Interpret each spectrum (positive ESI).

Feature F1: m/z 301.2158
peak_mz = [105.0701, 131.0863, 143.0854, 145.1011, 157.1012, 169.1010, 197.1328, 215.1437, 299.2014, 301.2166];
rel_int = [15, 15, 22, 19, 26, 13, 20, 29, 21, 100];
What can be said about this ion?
Ion formula C20H29O2+; adduct and structure open. (p = 1.00). RT = 9.9 min.
Assigned peaks: 301.2166 = C20H29O2+ precursor; 215.1437 = C15H19O+ (C5H10O lost); 105.0701 = C8H9+

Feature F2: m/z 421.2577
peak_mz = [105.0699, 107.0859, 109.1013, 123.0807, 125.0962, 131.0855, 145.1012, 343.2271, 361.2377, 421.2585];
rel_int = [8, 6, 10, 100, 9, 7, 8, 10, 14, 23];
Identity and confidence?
Best ion formula, uncertain: C24H37O6+. (p = 0.70). RT = 9.9 min.
Assigned peaks: 421.2585 = C24H37O6+ precursor; 361.2377 = C22H33O4+ (C2H4O2 lost); 343.2271 = C22H31O3+ (C2H6O3 lost); 125.0962 = C8H13O+; 123.0807 = C8H11O+; 109.1013 = C8H13+; 107.0859 = C8H11+; 105.0699 = C8H9+

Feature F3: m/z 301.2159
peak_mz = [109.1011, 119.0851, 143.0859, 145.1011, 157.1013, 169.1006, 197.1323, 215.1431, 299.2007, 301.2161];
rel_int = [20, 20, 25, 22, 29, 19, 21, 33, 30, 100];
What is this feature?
Ion formula C20H29O2+; adduct and structure open. (p = 1.00). RT = 10.1 min.
Assigned peaks: 301.2161 = C20H29O2+ precursor; 215.1431 = C15H19O+ (C5H10O lost); 119.0851 = C9H11+; 109.1011 = C8H13+

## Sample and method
Instrument: impact II
Preparation in this study: Organic extracts (MeOH; BuOH and EtOAc fractions of Dichothrix) analyzed by LC-MS/MS on a Bruker impact II.
Run details: run type: standard; material: dictyol B acetate
Dataset: Sea Urchin Feeding studies
